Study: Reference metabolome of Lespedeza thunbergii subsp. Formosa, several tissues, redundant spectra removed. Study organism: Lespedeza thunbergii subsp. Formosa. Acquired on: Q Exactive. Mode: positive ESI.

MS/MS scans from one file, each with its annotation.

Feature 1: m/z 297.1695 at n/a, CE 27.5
STRONG (20-100%): 53.0395 [C4H5+],57.0344 [C3H5O+],67.0550 [C5H7+],69.0707 [C5H9+],79.0549 [C6H7+],81.0342 [C5H5O+],81.0705 [C6H9+],91.0548 [C7H7+],93.0704 [C7H9+],95.0861 [C7H11+],107.0496 [C7H7O+ (loss of C9H18O4)],123.0806 [C8H11O+ (loss of C8H14O4)],135.1169 [C10H15+ (loss of C6H10O5)],159.1169 [C12H15+ (loss of C4H10O5)],177.1275 [C12H17O+ (loss of C4H8O4)],187.1119 [C13H15O+ (loss of C3H10O4)],241.1434 [C13H21O4+ (loss of C3H4O)],279.1591 [C16H23O4+ (loss of H2O)],297.1694 [C16H25O5+ (precursor)]
WEAK (0-20%): 55.0551 [C4H7+],95.0497 [C6H7O+],105.0703 [C8H9+ (loss of C8H16O5)],107.0859 [C8H11+ (loss of C8H14O5)],109.1015 [C8H13+ (loss of C8H12O5)],131.0857 [C10H11+ (loss of C6H14O5)],145.0648 [C10H9O+ (loss of C6H16O4)],149.1326 [C11H17+ (loss of C5H8O5)],195.1381 [C12H19O2+ (loss of C4H6O3)]
Annotation: Composition C16H25O5+; not identified further.

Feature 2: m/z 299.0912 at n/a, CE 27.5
STRONG (20-100%): 299.0913 [C17H15O5+ (precursor)]
WEAK (0-20%): 70.0251,107.0496 [C7H7O+ (loss of C10H8O4)],133.0283 [C8H5O2+ (loss of C9H10O3)],134.0359,135.0445 [C8H7O2+ (loss of C9H8O3)],147.0441 [C9H7O2+ (loss of C8H8O3)],177.0546 [C10H9O3+ (loss of C7H6O2)],181.0646 [C13H9O+ (loss of C4H6O4)],182.0729,184.0520,185.0600 [C12H9O2+ (loss of C5H6O3)],196.0518 [C13H8O2+•],210.0674 [C14H10O2+•],213.0550 [C13H9O3+ (loss of C4H6O2)],221.0598 [C15H9O2+ (loss of C2H6O3)],237.0545 [C15H9O3+ (loss of C2H6O2)],238.0625 [C15H10O3+•],239.0700 [C15H11O3+ (loss of C2H4O2)],241.0496 [C14H9O4+ (loss of C3H6O)],249.0544 [C16H9O3+ (loss of CH6O2)],255.0648 [C15H11O4+ (loss of C2H4O)],265.0485,266.0573 [C16H10O4+•],267.0649 [C16H11O4+ (loss of CH4O)],269.0448 [C15H9O5+ (loss of C2H6)],283.0601 [C16H11O5+ (loss of CH4)],284.0677 [C16H12O5+•]
Annotation: C17H15O5+; most likely C17H14O5 as [M+H]+. No structure assigned.

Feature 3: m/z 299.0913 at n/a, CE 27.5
STRONG (20-100%): 299.0911 [C17H15O5+ (precursor)]
WEAK (0-20%): 81.0707 [C6H9+],91.0546 [C7H7+],95.0860,107.0495 [C7H7O+ (loss of C10H8O4)],133.0284 [C8H5O2+ (loss of C9H10O3)],134.0363,147.0440 [C9H7O2+ (loss of C8H8O3)],181.0648 [C13H9O+ (loss of C4H6O4)],184.0521,185.0600 [C12H9O2+ (loss of C5H6O3)],196.0512 [C13H8O2+•],197.0600 [C13H9O2+ (loss of C4H6O3)],210.0674 [C14H10O2+•],213.0540 [C13H9O3+ (loss of C4H6O2)],221.0594 [C15H9O2+ (loss of C2H6O3)],237.0545 [C15H9O3+ (loss of C2H6O2)],238.0623 [C15H10O3+•],239.0689,241.0495 [C14H9O4+ (loss of C3H6O)],249.0541 [C16H9O3+ (loss of CH6O2)],255.0654 [C15H11O4+ (loss of C2H4O)],265.0497 [C16H9O4+ (loss of CH6O)],266.0572 [C16H10O4+•],267.0648 [C16H11O4+ (loss of CH4O)],269.0446 [C15H9O5+ (loss of C2H6)],283.0598 [C16H11O5+ (loss of CH4)],284.0674 [C16H12O5+•]
Annotation: C17H15O5+; most likely C17H14O5 as [M+H]+. No structure assigned.

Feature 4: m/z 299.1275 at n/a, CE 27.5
STRONG (20-100%): 147.0439 [C9H7O2+ (loss of C9H12O2)],257.0806 [C15H13O4+ (loss of C3H6)],284.0675,299.1276 [C18H19O4+ (precursor)]
WEAK (0-20%): 107.0495 [C7H7O+ (loss of C11H12O3)],123.0443 [C7H7O2+ (loss of C11H12O2)],137.0597 [C8H9O2+ (loss of C10H10O2)],161.0598 [C10H9O2+ (loss of C8H10O2)],165.0548 [C9H9O3+ (loss of C9H10O)],177.0545 [C10H9O3+ (loss of C8H10O)],197.0598 [C13H9O2+ (loss of C5H10O2)],198.0674 [C13H10O2+•],210.0677 [C14H10O2+•],211.0753 [C14H11O2+ (loss of C4H8O2)],213.0546 [C13H9O3+ (loss of C5H10O)],221.0965 [C16H13O+ (loss of C2H6O3)],226.0620 [C14H10O3+•],227.0696,238.0621 [C15H10O3+•],239.0697 [C15H11O3+ (loss of C3H8O)],240.0778 [C15H12O3+•],241.0492 [C14H9O4+ (loss of C4H10)],243.0651 [C14H11O4+ (loss of C4H8)],258.0883 [C15H14O4+•],266.0570,267.0661,269.0443,283.0600
Annotation: Composition C18H19O4+; not identified further.
Structure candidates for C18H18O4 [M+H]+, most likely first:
- C=CCc1cc(O)c(O)cc1-c1cc(O)c(O)cc1CC=C (7%)
- C=CCc1cc(O)c(O)c(-c2cc(CC=C)cc(O)c2O)c1 (4%)
- something else (89%)

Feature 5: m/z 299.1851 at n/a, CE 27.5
STRONG (20-100%): 57.0343 [C3H5O+],67.0550 [C5H7+],79.0550 [C6H7+],81.0706 [C6H9+],91.0548 [C7H7+],95.0860 [C7H11+],105.0702 [C8H9+ (loss of C8H18O5)],119.0858 [C9H11+ (loss of C7H16O5)],121.1014 [C9H13+ (loss of C7H14O5)],123.1171 [C9H15+ (loss of C7H12O5)],147.1169 [C11H15+ (loss of C5H12O5)],165.1275 [C11H17O+ (loss of C5H10O4)],266.0576,284.0674,299.1843 [C16H27O5+ (precursor)]
WEAK (0-20%): 55.0551 [C4H7+],69.0706 [C5H9+],83.0498 [C5H7O+],93.0704 [C7H9+],97.0654 [C6H9O+],107.0858 [C8H11+ (loss of C8H16O5)],133.1012 [C10H13+ (loss of C6H14O5)],157.1013 [C12H13+ (loss of C4H14O5)],193.1224 [C12H17O2+ (loss of C4H10O3)],197.1531 [C12H21O2+ (loss of C4H6O3)],238.0624,269.0443,283.0602
Annotation: Composition C16H27O5+; not identified further.

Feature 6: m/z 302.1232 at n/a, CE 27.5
STRONG (20-100%): 85.0290 [C4H5O2+],97.0289 [C5H5O2+],127.0391 [C6H7O3+ (loss of C7H13NO4)],136.0758 [C8H10NO+ (loss of C5H10O6)],140.0706 [C7H10NO2+ (loss of C6H10O5)],164.0707 [C9H10NO2+ (loss of C4H10O5)],182.0812 [C9H12NO3+ (loss of C4H8O4)],206.0812 [C11H12NO3+ (loss of C2H8O4)]
WEAK (0-20%): 67.0549 [C5H7+],69.0343 [C4H5O+],70.0658 [C4H8N+],79.0548 [C6H7+],81.0342 [C5H5O+],81.0703 [C6H9+],95.0494 [C6H7O+],103.0391 [C4H7O3+ (loss of C9H13NO4)],108.0812 [C7H10N+ (loss of C6H10O7)],109.0287 [C6H5O2+ (loss of C7H15NO5)],112.0758 [C6H10NO+ (loss of C7H10O6)],122.0600 [C7H8NO+ (loss of C6H12O6)],125.0600 [C7H9O2+ (loss of C6H11NO5)],126.0547 [C6H8NO2+ (loss of C7H12O5)],126.0913 [C7H12NO+ (loss of C6H8O6)],145.0498 [C6H9O4+ (loss of C7H11NO3)],152.0705 [C8H10NO2+ (loss of C5H10O5)],154.0862 [C8H12NO2+ (loss of C5H8O5)],178.0861 [C10H12NO2+ (loss of C3H8O5)],248.0916 [C13H14NO4+ (loss of 3 H2O)]
Annotation: Composition C13H20NO7+; not identified further.

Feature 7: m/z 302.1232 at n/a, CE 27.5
STRONG (20-100%): 67.0550 [C5H7+],85.0290 [C4H5O2+],95.0496 [C6H7O+],97.0289 [C5H5O2+],112.0760 [C6H10NO+ (loss of C7H10O6)],140.0705 [C7H10NO2+ (loss of C6H10O5)],182.0811 [C9H12NO3+ (loss of C4H8O4)]
WEAK (0-20%): 69.0342 [C4H5O+],69.0706 [C5H9+],69.9192,69.9234,81.0341,103.0394,109.0291 [C6H5O2+ (loss of C7H15NO5)],113.0598,127.0390 [C6H7O3+ (loss of C7H13NO4)],145.0500,154.0863 [C8H12NO2+ (loss of C5H8O5)],178.0863,206.0811 [C11H12NO3+ (loss of C2H8O4)],218.0815,236.0918,248.0915 [C13H14NO4+ (loss of 3 H2O)],302.1243 [C13H20NO7+ (precursor)]
Annotation: Composition C13H20NO7+; not identified further.

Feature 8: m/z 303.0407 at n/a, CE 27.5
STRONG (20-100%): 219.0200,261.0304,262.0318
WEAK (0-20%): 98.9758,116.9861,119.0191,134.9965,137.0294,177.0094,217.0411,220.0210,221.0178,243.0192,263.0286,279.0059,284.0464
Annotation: Not annotated.

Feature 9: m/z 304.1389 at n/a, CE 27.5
STRONG (20-100%): 69.0706 [C5H9+],85.0290 [C4H5O2+],97.0288 [C5H5O2+],142.0862 [C7H12NO2+ (loss of C6H10O5)],184.0968 [C9H14NO3+ (loss of C4H8O4)]
WEAK (0-20%): 57.0343,60.0451 [C2H6NO+],61.0291,69.0343 [C4H5O+],71.0863 [C5H11+],73.0291,81.0342 [C5H5O+],84.0450,86.0244 [C3H4NO2+],96.0813,97.0652 [C6H9O+],99.0444,103.0394 [C4H7O3+],109.0287 [C6H5O2+ (loss of C7H17NO5)],114.0916 [C6H12NO+ (loss of C7H10O6)],127.0389 [C6H7O3+ (loss of C7H15NO4)],138.0914,139.0393,145.0495 [C6H9O4+ (loss of C7H13NO3)],208.0966 [C11H14NO3+ (loss of C2H8O4)],238.1070,250.1074 [C13H16NO4+ (loss of 3 H2O)],304.1392 [C13H22NO7+ (precursor)]
Annotation: Composition C13H22NO7+; not identified further.

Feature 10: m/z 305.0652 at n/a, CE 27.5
STRONG (20-100%): 127.0391 [C6H7O3+ (loss of C9H6O4)],139.0389 [C7H7O3+ (loss of C8H6O4)],151.0389 [C8H7O3+ (loss of C7H6O4)],179.0338 [C9H7O4+ (loss of C6H6O3)],287.0548 [C15H11O6+ (loss of H2O)],305.0643 [C15H13O7+ (precursor)]
WEAK (0-20%): 67.0550 [C5H7+],68.9978 [C3HO2+],69.0707,79.0549 [C6H7+],81.0342 [C5H5O+],81.0705,93.0703 [C7H9+],95.0860,105.0702 [C8H9+ (loss of C7H4O7)],107.0857,109.0288 [C6H5O2+ (loss of C9H8O5)],109.1015,111.0080 [C5H3O3+ (loss of C10H10O4)],119.0858,121.1013,123.0442 [C7H7O2+ (loss of C8H6O5)],123.1171,135.1169,147.0440 [C9H7O2+ (loss of C6H6O5)],155.0339 [C7H7O4+ (loss of C8H6O3)],175.0390 [C10H7O3+ (loss of C5H6O4)],203.0338 [C11H7O4+ (loss of C4H6O3)]
Annotation: Composition C15H13O7+; not identified further.

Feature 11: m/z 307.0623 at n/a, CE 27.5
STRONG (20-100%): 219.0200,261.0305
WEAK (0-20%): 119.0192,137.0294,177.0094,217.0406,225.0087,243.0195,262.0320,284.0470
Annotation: Unassigned.

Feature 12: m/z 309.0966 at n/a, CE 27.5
STRONG (20-100%): 149.0597 [C9H9O2+ (loss of C6H8O5)],175.0753 [C11H11O2+ (loss of C4H6O5)],177.0546 [C10H9O3+ (loss of C5H8O4)],203.0703 [C12H11O3+ (loss of C3H6O4)],207.0651 [C11H11O4+ (loss of C4H6O3)],231.0651 [C13H11O4+ (loss of C2H6O3)],245.0807 [C14H13O4+ (loss of CH2O2 + H2O)],309.0967 [C15H17O7+ (precursor)]
WEAK (0-20%): 115.0545 [C9H7+ (loss of C6H10O7)],131.0494 [C9H7O+ (loss of C6H10O6)],143.0490 [C10H7O+ (loss of C5H10O6)],147.0437 [C9H7O2+ (loss of C6H10O5)],160.0522,161.0596 [C10H9O2+ (loss of C5H8O5)],171.0437 [C11H7O2+ (loss of C4H10O5)],175.0394 [C10H7O3+ (loss of C5H10O4)],185.0598 [C12H9O2+ (loss of C3H8O5)],189.0544 [C11H9O3+ (loss of C4H8O4)],191.0703 [C11H11O3+ (loss of C4H6O4)],201.0547 [C12H9O3+ (loss of C3H8O4)],213.0552 [C13H9O3+ (loss of C2H8O4)],219.0654 [C12H11O4+ (loss of C3H6O3)],227.0703 [C14H11O3+ (loss of CH6O4)],229.0858 [C14H13O3+ (loss of CH4O4)],249.0753 [C13H13O5+ (loss of C2H4O2)],263.0912 [C14H15O5+ (loss of CH2O2)],273.0758 [C15H13O5+ (loss of 2 H2O)],291.0864 [C15H15O6+ (loss of H2O)]
Annotation: Composition C15H17O7+; not identified further.

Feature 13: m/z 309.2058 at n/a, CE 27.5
STRONG (20-100%): 57.0343 [C3H5O+],67.0550 [C5H7+],81.0705 [C6H9+],85.0654 [C5H9O+],95.0497 [C6H7O+],109.0652 [C7H9O+],113.0600 [C6H9O2+ (loss of C12H20O2)],135.0805 [C9H11O+ (loss of C9H18O3)],291.1951 [C18H27O3+ (loss of H2O)]
WEAK (0-20%): 55.0186 [C3H3O+],55.0550 [C4H7+],69.0705 [C5H9+],79.0550 [C6H7+],91.0548 [C7H7+],93.0704 [C7H9+],95.0859 [C7H11+],105.0702 [C8H9+],107.0857 [C8H11+],109.1014 [C8H13+],117.0702 [C9H9+ (loss of C9H20O4)],119.0857 [C9H11+ (loss of C9H18O4)],121.1014 [C9H13+ (loss of C9H16O4)],131.0856 [C10H11+ (loss of C8H18O4)],133.1014 [C10H13+ (loss of C8H16O4)],149.0964 [C10H13O+ (loss of C8H16O3)],161.0962 [C11H13O+ (loss of C7H16O3)],217.1593 [C15H21O+ (loss of C3H8O3)],273.1852 [C18H25O2+ (loss of 2 H2O)]
Annotation: Composition C18H29O4+; not identified further.
Structure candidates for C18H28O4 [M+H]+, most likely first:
- 9-L1-PhytoP (LMFA02030005), CCC1=C(C=CC(O)CCCCCCCC(=O)O)CCC1=O (11%)
- something else (89%)

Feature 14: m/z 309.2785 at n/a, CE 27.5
STRONG (20-100%): 55.0551 [C4H7+],67.0550 [C5H7+],69.0706 [C5H9+],81.0705 [C6H9+],83.0861 [C6H11+],93.0704 [C7H9+],95.0860 [C7H11+],107.0859 [C8H11+],109.1015 [C8H13+],121.1014 [C9H13+ (loss of C11H24O2)],123.1169 [C9H15+ (loss of C11H22O2)]
WEAK (0-20%): 57.0707 [C4H9+],71.0499 [C4H7O+],79.0549 [C6H7+],91.0547 [C7H7+],97.1016 [C7H13+],105.0703 [C8H9+],111.1170 [C8H15+ (loss of C12H22O2)],119.0857 [C9H11+ (loss of C11H26O2)],135.1170 [C10H15+ (loss of C10H22O2)],137.1325 [C10H17+ (loss of C10H20O2)],147.1163 [C11H15+ (loss of C9H22O2)],149.1325 [C11H17+ (loss of C9H20O2)],161.1319 [C12H17+ (loss of C8H20O2)],163.1482 [C12H19+ (loss of C8H18O2)],273.2575 [C20H33+ (loss of 2 H2O)],291.2682 [C20H35O+ (loss of H2O)],309.2790 [C20H37O2+ (precursor)]
Annotation: Composition C20H37O2+; not identified further. Class: Fatty Acyls.

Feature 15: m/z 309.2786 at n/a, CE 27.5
STRONG (20-100%): 55.0551 [C4H7+],57.0707 [C4H9+],67.0551 [C5H7+],69.0706 [C5H9+],79.0549 [C6H7+],81.0705 [C6H9+],83.0862 [C6H11+],93.0704 [C7H9+],95.0860 [C7H11+],105.0703 [C8H9+],107.0859 [C8H11+],109.1015 [C8H13+],119.0858 [C9H11+ (loss of C11H26O2)],121.1013 [C9H13+ (loss of C11H24O2)],123.1171 [C9H15+ (loss of C11H22O2)],135.1171 [C10H15+ (loss of C10H22O2)],147.1170 [C11H15+ (loss of C9H22O2)],273.2571 [C20H33+ (loss of 2 H2O)],291.2679 [C20H35O+ (loss of H2O)],309.2787 [C20H37O2+ (precursor)]
WEAK (0-20%): 71.0863 [C5H11+],91.0547 [C7H7+],95.0494 [C6H7O+],97.1017 [C7H13+],123.0807 [C8H11O+ (loss of C12H26O)],133.1012 [C10H13+ (loss of C10H24O2)],149.1325 [C11H17+ (loss of C9H20O2)],161.1327 [C12H17+ (loss of C8H20O2)]
Annotation: Composition C20H37O2+; not identified further. Class: Fatty Acyls.

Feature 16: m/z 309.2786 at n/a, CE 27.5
STRONG (20-100%): 55.0551 [C4H7+],67.0550 [C5H7+],69.0706 [C5H9+],81.0705 [C6H9+],83.0861 [C6H11+],93.0704 [C7H9+],95.0860 [C7H11+],107.0858 [C8H11+],109.1014 [C8H13+],121.1013 [C9H13+ (loss of C11H24O2)],123.1170 [C9H15+ (loss of C11H22O2)],135.1168 [C10H15+ (loss of C10H22O2)]
WEAK (0-20%): 57.0708 [C4H9+],71.0863 [C5H11+],79.0549 [C6H7+],97.0651 [C6H9O+],97.1017 [C7H13+],105.0702 [C8H9+],111.1173 [C8H15+ (loss of C12H22O2)],119.0859 [C9H11+ (loss of C11H26O2)],133.1013 [C10H13+ (loss of C10H24O2)],137.1325 [C10H17+ (loss of C10H20O2)],147.1165 [C11H15+ (loss of C9H22O2)],149.1324 [C11H17+ (loss of C9H20O2)],163.1487 [C12H19+ (loss of C8H18O2)],273.2574 [C20H33+ (loss of 2 H2O)],291.2679 [C20H35O+ (loss of H2O)],309.2786 [C20H37O2+ (precursor)]
Annotation: Composition C20H37O2+; not identified further.

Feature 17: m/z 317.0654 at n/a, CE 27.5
STRONG (20-100%): 302.0419 [C15H10O7+•],317.0654 [C16H13O7+ (precursor)]
WEAK (0-20%): 65.0394,81.0706,92.0262 [C6H4O+•],93.0341 [C6H5O+],121.0285 [C7H5O2+ (loss of C9H8O5)],126.0313,137.0232,139.0390 [C7H7O3+ (loss of C9H6O4)],151.0390 [C8H7O3+ (loss of C8H6O4)],153.0182 [C7H5O4+ (loss of C9H8O3)],165.0182 [C8H5O4+ (loss of C8H8O3)],200.0463,201.0547 [C12H9O3+ (loss of C4H4O4)],203.0339 [C11H7O4+ (loss of C5H6O3)],217.0497 [C12H9O4+ (loss of C4H4O3)],218.0573,228.0415 [C13H8O4+•],229.0495 [C13H9O4+ (loss of C3H4O3)],231.0283 [C12H7O5+ (loss of C4H6O2)],245.0444 [C13H9O5+ (loss of C3H4O2)],246.0522 [C13H10O5+•],257.0443 [C14H9O5+ (loss of C2H4O2)],273.0390 [C14H9O6+ (loss of C2H4O)],274.0470 [C14H10O6+•],284.0322,285.0392 [C15H9O6+ (loss of CH4O)]
Annotation: Composition C16H13O7+; not identified further. Class: Flavonoids.

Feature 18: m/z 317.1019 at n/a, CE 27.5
STRONG (20-100%): 107.0495 [C7H7O+],135.0441 [C8H7O2+ (loss of C9H10O4)],163.0390 [C9H7O3+ (loss of C8H10O3)],289.1071 [C16H17O5+ (loss of CO)],317.1017 [C17H17O6+ (precursor)]
WEAK (0-20%): 79.0549 [C6H7+],81.0704,91.0549 [C7H7+],95.0497 [C6H7O+],119.0494 [C8H7O+ (loss of C9H10O5)],123.0443 [C7H7O2+ (loss of C10H10O4)],133.0281,137.0235 [C7H5O3+ (loss of C10H12O3)],137.0594,139.0755 [C8H11O2+ (loss of C9H6O4)],140.0469,147.0440 [C9H7O2+ (loss of C8H10O4)],153.0550 [C8H9O3+ (loss of C9H8O3)],155.0703 [C8H11O3+ (loss of C9H6O3)],167.0706 [C9H11O3+ (loss of C8H6O3)],179.0703 [C10H11O3+ (loss of C7H6O3)],183.0653,197.0596 [C13H9O2+ (loss of C4H8O4)],207.0650 [C11H11O4+ (loss of C6H6O2)],229.0861 [C14H13O3+ (loss of C3H4O3)],257.0803 [C15H13O4+ (loss of C2H4O2)],299.0914 [C17H15O5+ (loss of H2O)],302.0729
Annotation: C17H17O6+; most likely C17H16O6 as [M+H]+. No structure assigned.
Structure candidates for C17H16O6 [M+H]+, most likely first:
- COc1cc(C2COc3cc(O)ccc3C2=O)cc(OC)c1O (10%)
- violanone, COc1ccc(C2COc3cc(O)ccc3C2=O)c(OC)c1O (9%)
- COc1cc(C2COc3cc(O)ccc3C2=O)cc(O)c1OC (in silico) (8%)
- something else (73%)

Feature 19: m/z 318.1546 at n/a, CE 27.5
STRONG (20-100%): 138.0914 [C8H12NO+ (loss of C6H12O6)],156.1019 [C8H14NO2+ (loss of C6H10O5)]
WEAK (0-20%): 61.0291,69.0343 [C4H5O+],69.0707 [C5H9+],81.0344,85.0290 [C4H5O2+],86.0970 [C5H12N+],96.0449,97.0289,110.0603 [C6H8NO+],110.0967,121.0650 [C8H9O+ (loss of C6H15NO6)],126.0913 [C7H12NO+ (loss of C7H12O6)],128.1071,151.0392,165.0694,173.1286,177.0542,183.0808 [C13H11O+ (loss of CH13NO6)],209.0597,211.0745,237.0545,255.0651,272.0908,301.1181,318.1536 [C14H24NO7+ (precursor)]
Annotation: C14H24NO7+; most likely C14H23NO7 as [M+H]+. No structure assigned.

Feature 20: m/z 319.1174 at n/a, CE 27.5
STRONG (20-100%): 99.0445 [C5H7O2+],107.0494 [C7H7O+],123.0442 [C7H7O2+ (loss of C10H12O4)],163.0390 [C9H7O3+ (loss of C8H12O3)],167.0703 [C9H11O3+ (loss of C8H8O3)],181.0496 [C9H9O4+ (loss of C8H10O2)],183.0652 [C9H11O4+ (loss of C8H8O2)],301.1068 [C17H17O5+ (loss of H2O)],319.1174 [C17H19O6+ (precursor)]
WEAK (0-20%): 79.0549 [C6H7+],83.0498 [C5H7O+],91.0546 [C7H7+],95.0496 [C6H7O+],119.0493 [C8H7O+],124.0520 [C7H8O2+•],125.0598 [C7H9O2+ (loss of C10H10O4)],135.0441 [C8H7O2+ (loss of C9H12O4)],137.0596 [C8H9O2+ (loss of C9H10O4)],139.0390 [C7H7O3+ (loss of C10H12O3)],139.0753 [C8H11O2+ (loss of C9H8O4)],147.0441 [C9H7O2+ (loss of C8H12O4)],152.0468 [C8H8O3+•],153.0545 [C8H9O3+ (loss of C9H10O3)],155.0701 [C8H11O3+ (loss of C9H8O3)],165.0549 [C9H9O3+ (loss of C8H10O3)],195.0652 [C10H11O4+ (loss of C7H8O2)],241.0853 [C15H13O3+ (loss of C2H6O3)],273.1118 [C16H17O4+ (loss of CH2O2)]
Annotation: C17H19O6+; most likely C17H18O6 as [M+H]+. No structure assigned.
